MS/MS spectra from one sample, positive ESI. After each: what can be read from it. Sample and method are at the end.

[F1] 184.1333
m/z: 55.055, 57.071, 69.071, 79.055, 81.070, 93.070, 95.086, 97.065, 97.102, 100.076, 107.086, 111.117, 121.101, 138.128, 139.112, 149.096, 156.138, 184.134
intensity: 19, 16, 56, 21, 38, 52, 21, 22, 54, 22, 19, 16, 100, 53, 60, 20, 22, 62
label: C4H7+, C4H9+, C5H9+, C6H7+, C6H9+, C7H9+ (loss of C3H9NO2), C7H11+ (loss of C3H7NO2), C6H9O+ (loss of C4H9NO), C7H13+ (loss of C3H5NO2), C5H10NO+ (loss of C5H8O), C8H11+ (loss of C2H7NO2), C8H15+ (loss of C2H3NO2), C9H13+ (loss of CH5NO2), C9H16N+ (loss of CH2O2), C9H15O+ (loss of CH3NO), C10H13O+ (loss of H2O + NH3), C9H18NO+ (loss of CO), C10H18NO2+ precursor
The ion is C10H18NO2+. RT = 5.8 min

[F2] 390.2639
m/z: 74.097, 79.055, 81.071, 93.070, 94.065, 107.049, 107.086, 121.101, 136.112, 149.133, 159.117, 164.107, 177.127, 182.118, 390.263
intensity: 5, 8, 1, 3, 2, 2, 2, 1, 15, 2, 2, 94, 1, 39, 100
label: C4H12N+, C6H7+, -, -, -, -, -, -, C9H14N+, -, -, C10H14NO+, -, C10H16NO2+, C23H36NO4+ precursor
The ion is C23H36NO4+. RT = 5.3 min

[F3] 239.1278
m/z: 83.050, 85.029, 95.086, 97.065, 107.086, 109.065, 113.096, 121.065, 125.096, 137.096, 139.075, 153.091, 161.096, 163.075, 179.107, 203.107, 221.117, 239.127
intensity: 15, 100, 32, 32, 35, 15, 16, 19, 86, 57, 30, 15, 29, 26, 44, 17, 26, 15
label: C5H7O+, C4H5O2+, C7H11+, C6H9O+, C8H11+, C7H9O+, C7H13O+, C8H9O+, C8H13O+, C9H13O+, C8H11O2+, C9H13O2+ (loss of C4H6O2), C11H13O+ (loss of C2H6O3), C10H11O2+ (loss of C3H8O2), C11H15O2+ (loss of C2H4O2), C13H15O2+ (loss of 2 H2O), C13H17O3+ (loss of H2O), C13H19O4+ precursor
C13H19O4+; most likely C13H18O4 as [M+H]+. No structure assigned. RT = 5.3 min

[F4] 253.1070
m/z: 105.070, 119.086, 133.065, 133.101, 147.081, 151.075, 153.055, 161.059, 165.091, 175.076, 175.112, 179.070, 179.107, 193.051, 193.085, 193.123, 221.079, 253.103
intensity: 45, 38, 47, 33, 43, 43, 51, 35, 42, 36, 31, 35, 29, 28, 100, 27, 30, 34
label: C8H9+, C9H11+, C9H9O+, C10H13+, C10H11O+, C9H11O2+, C8H9O3+, C10H9O2+ (loss of C3H8O3), C10H13O2+ (loss of C3H4O3), C11H11O2+ (loss of C2H6O3), C12H15O+ (loss of CH2O4), C10H11O3+ (loss of C3H6O2), C11H15O2+ (loss of C2H2O3), -, C11H13O3+ (loss of C2H4O2), -, -, -
The ion is C13H17O5+. RT = 5.7 min

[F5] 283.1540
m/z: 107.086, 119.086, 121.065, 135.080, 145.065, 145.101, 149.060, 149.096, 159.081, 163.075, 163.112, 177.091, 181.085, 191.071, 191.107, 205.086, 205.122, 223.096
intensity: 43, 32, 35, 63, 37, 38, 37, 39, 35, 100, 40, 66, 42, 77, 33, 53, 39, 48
label: C8H11+, C9H11+, C8H9O+, C9H11O+, C10H9O+, C11H13+, C9H9O2+, C10H13O+, -, C10H11O2+, C11H15O+, C11H13O2+, -, -, C12H15O2+ (loss of C3H8O3), C12H13O3+ (loss of C3H10O2), C13H17O2+ (loss of C2H6O3), C12H15O4+ (loss of C3H8O)
C15H23O5+; most likely C15H22O5 as [M+H]+. No structure assigned. RT = 5.7 min

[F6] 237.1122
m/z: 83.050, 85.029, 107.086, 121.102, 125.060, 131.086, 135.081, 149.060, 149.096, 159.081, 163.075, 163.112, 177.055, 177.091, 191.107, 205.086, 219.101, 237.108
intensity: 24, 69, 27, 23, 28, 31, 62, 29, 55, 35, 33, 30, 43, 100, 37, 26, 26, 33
label: C5H7O+, C4H5O2+, C8H11+, C9H13+, C7H9O2+, C10H11+, C9H11O+, C9H9O2+ (loss of C4H8O2), C10H13O+ (loss of C3H4O3), C11H11O+ (loss of C2H6O3), C10H11O2+ (loss of C3H6O2), C11H15O+ (loss of C2H2O3), C10H9O3+ (loss of C3H8O), C11H13O2+ (loss of C2H4O2), C12H15O2+ (loss of CH2O2), C12H13O3+ (loss of CH4O), C13H15O3+ (loss of H2O), -
The ion is C13H17O4+. RT = 5.8 min

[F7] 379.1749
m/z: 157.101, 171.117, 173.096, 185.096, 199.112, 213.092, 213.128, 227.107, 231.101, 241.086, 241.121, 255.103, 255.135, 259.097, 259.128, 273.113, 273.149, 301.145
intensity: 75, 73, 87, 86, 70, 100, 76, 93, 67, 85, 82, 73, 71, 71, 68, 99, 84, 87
label: C12H13+, C13H15+, C12H13O+, C13H13O+, C14H15O+, C14H13O2+, C15H17O+, C15H15O2+, C14H15O3+, -, -, -, -, C15H15O4+, -, C16H17O4+, C17H21O3+, C18H21O4+ (loss of C2H6O3)
C20H27O7+; most likely C20H26O7 as [M+H]+. No structure assigned. RT = 5.7 min

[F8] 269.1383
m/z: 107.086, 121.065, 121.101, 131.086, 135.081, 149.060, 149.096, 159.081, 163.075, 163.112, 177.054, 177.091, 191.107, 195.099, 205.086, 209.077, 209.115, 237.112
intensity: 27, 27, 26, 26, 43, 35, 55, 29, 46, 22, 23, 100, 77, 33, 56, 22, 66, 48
label: C8H11+, C8H9O+, C9H13+, C10H11+, C9H11O+, C9H9O2+, C10H13O+, C11H11O+, C10H11O2+, C11H15O+, -, C11H13O2+ (loss of C3H8O3), C12H15O2+ (loss of C2H6O3), -, C12H13O3+ (loss of C2H8O2), -, -, C13H17O4+ (loss of CH4O)
C14H21O5+; most likely C14H20O5 as [M+H]+. No structure assigned. RT = 5.6 min

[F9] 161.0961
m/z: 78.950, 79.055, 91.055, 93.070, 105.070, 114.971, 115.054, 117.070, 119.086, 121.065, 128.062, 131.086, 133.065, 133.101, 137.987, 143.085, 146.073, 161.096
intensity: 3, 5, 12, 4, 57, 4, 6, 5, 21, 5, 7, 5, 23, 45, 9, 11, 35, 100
label: -, C6H7+ (loss of C5H6O), C7H7+ (loss of C4H6O), C7H9+ (loss of C4H4O), C8H9+ (loss of C3H4O), -, C9H7+ (loss of C2H6O), C9H9+ (loss of C2H4O), C9H11+ (loss of C2H2O), C8H9O+ (loss of C3H4), C10H8+•, C10H11+ (loss of CH2O), C9H9O+ (loss of C2H4), C10H13+ (loss of CO), -, C11H11+ (loss of H2O), C10H10O+•, C11H13O+ precursor
The ion is C11H13O+. RT = 5.8 min

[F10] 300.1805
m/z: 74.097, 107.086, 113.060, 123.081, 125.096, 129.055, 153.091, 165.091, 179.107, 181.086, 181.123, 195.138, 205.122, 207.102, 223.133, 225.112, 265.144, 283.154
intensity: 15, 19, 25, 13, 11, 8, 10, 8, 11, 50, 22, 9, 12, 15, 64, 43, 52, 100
label: -, C8H11+, C6H9O2+, C8H11O+, C8H13O+, C6H9O3+, C9H13O2+, C10H13O2+, C11H15O2+, C10H13O3+, C11H17O2+, C12H19O2+, C13H17O2+ (loss of C2H9NO3), C12H15O3+ (loss of C3H11NO2), C13H19O3+ (loss of C2H7NO2), C12H17O4+ (loss of C3H9NO), C15H21O4+ (loss of H2O + NH3), C15H23O5+ (loss of NH3)
The ion is C15H26NO5+. RT = 5.7 min

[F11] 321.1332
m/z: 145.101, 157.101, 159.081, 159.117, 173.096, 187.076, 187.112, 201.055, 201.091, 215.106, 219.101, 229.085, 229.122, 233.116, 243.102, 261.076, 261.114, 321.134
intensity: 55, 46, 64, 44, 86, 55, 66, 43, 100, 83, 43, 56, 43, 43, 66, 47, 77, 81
label: C11H13+, C12H13+, C11H11O+, C12H15+, C12H13O+, C12H11O2+, C13H15O+, C12H9O3+, C13H13O2+, C14H15O2+, C13H15O3+, C14H13O3+ (loss of C3H8O3), C15H17O2+ (loss of C2H4O4), -, C15H15O3+ (loss of C2H6O3), C14H13O5+ (loss of C3H8O), C15H17O4+ (loss of C2H4O2), C17H21O6+ precursor
The ion is C17H21O6+. RT = 5.5 min

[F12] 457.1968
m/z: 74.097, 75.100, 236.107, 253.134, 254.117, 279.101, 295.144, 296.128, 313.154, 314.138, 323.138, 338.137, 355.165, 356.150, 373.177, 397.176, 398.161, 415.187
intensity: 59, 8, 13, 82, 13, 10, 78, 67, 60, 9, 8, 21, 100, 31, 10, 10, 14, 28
label: C4H12N+, -, C16H14NO+, C16H17N2O+, C16H16NO2+, C18H15O3+, C18H19N2O2+, C18H18NO3+, -, C18H20NO4+, -, C17H22O7+•, C20H23N2O4+, C20H22NO5+, C20H25N2O5+ (loss of C4H4O2), C22H25N2O5+ (loss of C2H4O2), C22H24NO6+ (loss of C2H5NO), C22H27N2O6+ (loss of C2H2O)
The ion is C24H29N2O7+. RT = 5.6 min

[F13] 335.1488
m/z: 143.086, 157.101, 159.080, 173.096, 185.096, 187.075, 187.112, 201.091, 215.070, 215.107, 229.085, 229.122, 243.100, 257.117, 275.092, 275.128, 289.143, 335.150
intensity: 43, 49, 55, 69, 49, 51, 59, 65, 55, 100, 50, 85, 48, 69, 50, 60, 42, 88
label: C11H11+, C12H13+, C11H11O+, C12H13O+, C13H13O+, C12H11O2+, C13H15O+, C13H13O2+, C13H11O3+, C14H15O2+, -, C15H17O2+, -, C16H17O3+ (loss of C2H6O3), C15H15O5+ (loss of C3H8O), C16H19O4+ (loss of C2H4O2), C17H21O4+ (loss of CH2O2), C18H23O6+ precursor
The ion is C18H23O6+. RT = 5.3 min

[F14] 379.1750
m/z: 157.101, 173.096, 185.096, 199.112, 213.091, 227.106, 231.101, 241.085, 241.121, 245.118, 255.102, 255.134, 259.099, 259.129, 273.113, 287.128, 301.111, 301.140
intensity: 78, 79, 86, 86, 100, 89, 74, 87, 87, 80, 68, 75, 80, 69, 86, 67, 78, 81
label: C12H13+, C12H13O+, C13H13O+, C14H15O+, C14H13O2+, C15H15O2+, C14H15O3+, -, -, C15H17O3+, -, -, -, -, C16H17O4+, C17H19O4+ (loss of C3H8O3), -, -
C20H27O7+; most likely C20H26O7 as [M+H]+. No structure assigned. RT = 5.4 min

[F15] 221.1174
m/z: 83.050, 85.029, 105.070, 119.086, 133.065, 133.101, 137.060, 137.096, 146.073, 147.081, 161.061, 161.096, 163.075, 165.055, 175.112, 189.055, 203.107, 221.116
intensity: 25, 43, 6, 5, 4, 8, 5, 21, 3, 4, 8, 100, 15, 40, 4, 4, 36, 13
label: C5H7O+, C4H5O2+, C8H9+, C9H11+, -, C10H13+ (loss of C3H4O3), C8H9O2+ (loss of C5H8O), C9H13O+ (loss of C4H4O2), -, C10H11O+ (loss of C3H6O2), -, C11H13O+ (loss of C2H4O2), C10H11O2+ (loss of C3H6O), C9H9O3+ (loss of C4H8), -, -, C13H15O2+ (loss of H2O), C13H17O3+ precursor
The ion is C13H17O3+. RT = 5.8 min

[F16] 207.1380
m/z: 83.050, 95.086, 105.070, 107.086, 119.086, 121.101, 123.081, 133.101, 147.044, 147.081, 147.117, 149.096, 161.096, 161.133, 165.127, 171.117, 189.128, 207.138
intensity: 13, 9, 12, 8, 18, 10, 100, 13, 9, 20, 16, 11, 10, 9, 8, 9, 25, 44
label: C5H7O+, C7H11+, C8H9+, C8H11+, C9H11+ (loss of C4H8O2), C9H13+ (loss of C4H6O2), C8H11O+ (loss of C5H8O), C10H13+ (loss of C3H6O2), -, C10H11O+ (loss of C3H8O), C11H15+ (loss of C2H4O2), C10H13O+ (loss of C3H6O), C11H13O+ (loss of C2H6O), C12H17+ (loss of CH2O2), C11H17O+ (loss of C2H2O), C13H15+ (loss of 2 H2O), C13H17O+ (loss of H2O), C13H19O2+ precursor
The ion is C13H19O2+. RT = 5.4 min.
Candidates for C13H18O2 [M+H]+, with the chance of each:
- 8% 4-Oxo-b-ionone, CC(=O)C=CC1=C(C)C(=O)CCC1(C)C
- 5% 3,5,5-trimethyl-4-[(E)-3-oxobut-1-enyl]cyclohex-2-en-1-one, CC(=O)C=CC1C(C)=CC(=O)CC1(C)C
- 5% CC1=CCC2(O1)C(C)=CC(=O)CC2(C)C
- 82% not listed

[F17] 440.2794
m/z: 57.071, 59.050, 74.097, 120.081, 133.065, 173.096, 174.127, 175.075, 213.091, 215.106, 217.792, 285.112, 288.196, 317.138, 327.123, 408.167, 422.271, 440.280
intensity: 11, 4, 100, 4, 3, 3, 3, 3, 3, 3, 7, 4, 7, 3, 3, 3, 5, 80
label: C4H9+, C3H7O+, C4H12N+, -, -, -, -, -, -, -, -, -, C18H26NO2+, -, -, -, C27H36NO3+ (loss of H2O), C27H38NO4+ precursor
The ion is C27H38NO4+. RT = 5.5 min

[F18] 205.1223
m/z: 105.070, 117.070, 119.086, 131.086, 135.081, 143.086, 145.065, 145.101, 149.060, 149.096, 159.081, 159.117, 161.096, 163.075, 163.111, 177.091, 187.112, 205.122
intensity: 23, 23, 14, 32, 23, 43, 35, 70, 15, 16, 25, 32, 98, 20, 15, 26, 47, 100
label: C8H9+, C9H9+ (loss of C4H8O2), C9H11+ (loss of C4H6O2), C10H11+ (loss of C3H6O2), C9H11O+ (loss of C4H6O), C11H11+ (loss of C2H6O2), C10H9O+ (loss of C3H8O), C11H13+ (loss of C2H4O2), C9H9O2+ (loss of C4H8), C10H13O+ (loss of C3H4O), C11H11O+ (loss of C2H6O), C12H15+ (loss of CH2O2), C11H13O+ (loss of C2H4O), C10H11O2+ (loss of C3H6), C11H15O+ (loss of C2H2O), C11H13O2+ (loss of C2H4), C13H15O+ (loss of H2O), C13H17O2+ precursor
The ion is C13H17O2+. RT = 5.5 min

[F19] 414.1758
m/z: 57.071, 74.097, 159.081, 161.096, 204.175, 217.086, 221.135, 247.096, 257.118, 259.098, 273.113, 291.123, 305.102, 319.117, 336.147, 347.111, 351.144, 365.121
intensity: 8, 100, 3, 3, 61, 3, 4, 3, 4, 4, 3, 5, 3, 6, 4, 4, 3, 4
label: C4H9+, -, -, -, C14H22N+, -, -, -, C16H17O3+, -, -, C16H19O5+, -, -, -, -, -, -
The ion is C19H28NO9+. RT = 5.3 min

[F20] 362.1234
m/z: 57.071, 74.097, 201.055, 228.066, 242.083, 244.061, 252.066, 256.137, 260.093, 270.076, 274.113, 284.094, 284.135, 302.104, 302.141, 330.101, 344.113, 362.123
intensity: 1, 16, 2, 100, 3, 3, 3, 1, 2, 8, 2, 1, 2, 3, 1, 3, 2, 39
label: -, C4H12N+, -, C13H10NO3+, -, -, -, -, -, C15H12NO4+ (loss of C3H8O3), -, -, -, -, -, -, -, C18H20NO7+ precursor
C18H20NO7+; most likely C18H19NO7 as [M+H]+. No structure assigned. RT = 5.4 min

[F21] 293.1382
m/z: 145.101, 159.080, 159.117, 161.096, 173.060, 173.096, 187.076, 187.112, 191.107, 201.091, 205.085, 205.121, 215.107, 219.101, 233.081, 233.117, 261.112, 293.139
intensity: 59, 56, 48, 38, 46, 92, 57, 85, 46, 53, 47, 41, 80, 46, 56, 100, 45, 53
label: C11H13+, C11H11O+, C12H15+, C11H13O+, C11H9O2+, C12H13O+, C12H11O2+, C13H15O+, C12H15O2+, C13H13O2+ (loss of C3H8O3), -, -, C14H15O2+ (loss of C2H6O3), -, C13H13O4+ (loss of C3H8O), C14H17O3+ (loss of C2H4O2), C15H17O4+ (loss of CH4O), C16H21O5+ precursor
The ion is C16H21O5+. RT = 5.6 min

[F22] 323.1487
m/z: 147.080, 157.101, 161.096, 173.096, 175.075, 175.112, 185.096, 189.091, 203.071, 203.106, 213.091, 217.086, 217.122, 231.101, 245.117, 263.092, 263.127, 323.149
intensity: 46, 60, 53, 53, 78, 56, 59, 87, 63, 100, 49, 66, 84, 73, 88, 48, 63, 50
label: C10H11O+, C12H13+, C11H13O+, C12H13O+, C11H11O2+, C12H15O+, C13H13O+, C12H13O2+, C12H11O3+, C13H15O2+, C14H13O2+, C13H13O3+, C14H17O2+, -, C15H17O3+ (loss of C2H6O3), C14H15O5+ (loss of C3H8O), C15H19O4+ (loss of C2H4O2), C17H23O6+ precursor
C17H23O6+; most likely C17H22O6 as [M+H]+. No structure assigned. RT = 5.7 min

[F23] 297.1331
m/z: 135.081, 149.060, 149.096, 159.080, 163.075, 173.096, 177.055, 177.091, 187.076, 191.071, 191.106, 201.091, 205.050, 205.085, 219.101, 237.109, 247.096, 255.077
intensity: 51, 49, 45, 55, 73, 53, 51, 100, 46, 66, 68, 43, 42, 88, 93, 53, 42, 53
label: C9H11O+, C9H9O2+, C10H13O+, C11H11O+, C10H11O2+, C12H13O+, C10H9O3+, C11H13O2+, C12H11O2+, C11H11O3+, -, C13H13O2+ (loss of C2H8O4), -, C12H13O3+ (loss of C3H8O3), -, -, C14H15O4+ (loss of CH6O2), -
C15H21O6+; most likely C15H20O6 as [M+H]+. No structure assigned. RT = 5.5 min

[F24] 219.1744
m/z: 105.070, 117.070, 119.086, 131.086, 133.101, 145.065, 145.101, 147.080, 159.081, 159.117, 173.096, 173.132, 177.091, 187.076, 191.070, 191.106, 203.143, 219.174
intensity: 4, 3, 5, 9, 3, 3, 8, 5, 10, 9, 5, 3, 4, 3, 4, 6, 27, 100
label: C8H9+, C9H9+, C9H11+, C10H11+ (loss of C5H12O), C10H13+ (loss of C5H10O), -, C11H13+ (loss of C4H10O), C10H11O+ (loss of C5H12), -, C12H15+ (loss of C3H8O), -, C13H17+ (loss of C2H6O), -, -, -, -, C14H19O+ (loss of CH4), C15H23O+ precursor
The ion is C15H23O+. RT = 5.7 min

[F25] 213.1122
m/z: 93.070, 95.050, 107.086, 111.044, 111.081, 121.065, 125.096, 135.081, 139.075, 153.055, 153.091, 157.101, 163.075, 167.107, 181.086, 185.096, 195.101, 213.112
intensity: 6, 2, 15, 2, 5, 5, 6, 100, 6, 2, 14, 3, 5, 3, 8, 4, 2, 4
label: C7H9+, -, C8H11+, -, C7H11O+, C8H9O+ (loss of C3H8O3), C8H13O+ (loss of C3H4O3), C9H11O+ (loss of C2H6O3), C8H11O2+ (loss of C3H6O2), -, C9H13O2+ (loss of C2H4O2), -, C10H11O2+ (loss of CH6O2), -, C10H13O3+ (loss of CH4O), -, -, C11H17O4+ precursor
The ion is C11H17O4+. RT = 5.6 min

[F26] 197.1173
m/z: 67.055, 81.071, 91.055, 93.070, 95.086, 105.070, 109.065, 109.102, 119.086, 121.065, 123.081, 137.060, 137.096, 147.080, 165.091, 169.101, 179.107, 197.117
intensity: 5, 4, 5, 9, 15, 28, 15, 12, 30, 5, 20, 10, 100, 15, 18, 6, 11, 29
label: C5H7+, C6H9+, C7H7+, C7H9+, C7H11+, C8H9+ (loss of C3H8O3), C7H9O+ (loss of C4H8O2), C8H13+ (loss of C3H4O3), C9H11+ (loss of C2H6O3), C8H9O+ (loss of C3H8O2), C8H11O+ (loss of C3H6O2), C8H9O2+ (loss of C3H8O), C9H13O+ (loss of C2H4O2), C10H11O+ (loss of CH6O2), C10H13O2+ (loss of CH4O), -, C11H15O2+ (loss of H2O), C11H17O3+ precursor
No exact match. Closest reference: Methyl jasmonate, CCC=CCC1C(=O)CCC1CC(=O)OC ([M+H]+ 225.1485), shifted by -28.0313 (-C2H4). 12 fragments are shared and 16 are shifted. So [M+H]+ of C11H16O3. The formula is firmer than the structure. RT = 5.3 min

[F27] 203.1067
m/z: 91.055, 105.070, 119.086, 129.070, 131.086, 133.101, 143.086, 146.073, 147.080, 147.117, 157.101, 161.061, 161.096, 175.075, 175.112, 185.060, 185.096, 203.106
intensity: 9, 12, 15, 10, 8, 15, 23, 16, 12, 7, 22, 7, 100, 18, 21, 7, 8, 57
label: C7H7+, C8H9+ (loss of C5H6O2), C9H11+ (loss of C4H4O2), C10H9+ (loss of C3H6O2), C10H11+ (loss of C3H4O2), C10H13+ (loss of C3H2O2), C11H11+ (loss of C2H4O2), C10H10O+•, C10H11O+ (loss of C3H4O), C11H15+ (loss of C2O2), C12H13+ (loss of CH2O2), C10H9O2+ (loss of C3H6), C11H13O+ (loss of C2H2O), C11H11O2+ (loss of C2H4), C12H15O+ (loss of CO), -, C13H13O+ (loss of H2O), C13H15O2+ precursor
The ion is C13H15O2+. RT = 5.8 min

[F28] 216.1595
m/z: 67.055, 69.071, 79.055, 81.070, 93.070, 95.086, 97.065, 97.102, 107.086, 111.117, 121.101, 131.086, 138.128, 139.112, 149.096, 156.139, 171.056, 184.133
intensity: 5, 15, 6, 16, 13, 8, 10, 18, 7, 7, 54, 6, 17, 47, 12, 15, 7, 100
label: C5H7+, C5H9+, C6H7+, C6H9+, C7H9+, C7H11+, C6H9O+, C7H13+, C8H11+, C8H15+, C9H13+ (loss of C2H9NO3), C10H11+ (loss of CH11NO3), C9H16N+ (loss of C2H6O3), C9H15O+ (loss of C2H7NO2), C10H13O+ (loss of CH9NO2), C9H18NO+ (loss of C2H4O2), -, C10H18NO2+ (loss of CH4O)
C11H22NO3+; most likely C11H21NO3 as [M+H]+. No structure assigned. RT = 5.8 min

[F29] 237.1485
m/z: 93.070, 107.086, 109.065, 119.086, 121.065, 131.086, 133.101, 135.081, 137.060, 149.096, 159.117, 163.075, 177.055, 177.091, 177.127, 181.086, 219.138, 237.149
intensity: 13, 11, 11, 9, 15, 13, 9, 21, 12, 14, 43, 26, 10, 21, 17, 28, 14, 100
label: C7H9+, C8H11+, C7H9O+, C9H11+, C8H9O+, C10H11+, C10H13+, C9H11O+, C8H9O2+, C10H13O+ (loss of C4H8O2), C12H15+ (loss of C2H6O3), C10H11O2+ (loss of C4H10O), -, C11H13O2+ (loss of C3H8O), C12H17O+ (loss of C2H4O2), C10H13O3+ (loss of C4H8), C14H19O2+ (loss of H2O), C14H21O3+ precursor
C14H21O3+; most likely C14H20O3 as [M+H]+. No structure assigned. RT = 5.4 min

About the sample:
Source given for the study: environmental samples
Instrument: Q Exactive HF
Preparation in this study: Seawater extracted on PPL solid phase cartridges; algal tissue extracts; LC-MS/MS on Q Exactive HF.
This injection: extract: PPL solid phase extraction; setting: kelp forest site 1; water position: Benthos; material: seawater dissolved organic matter
Dataset: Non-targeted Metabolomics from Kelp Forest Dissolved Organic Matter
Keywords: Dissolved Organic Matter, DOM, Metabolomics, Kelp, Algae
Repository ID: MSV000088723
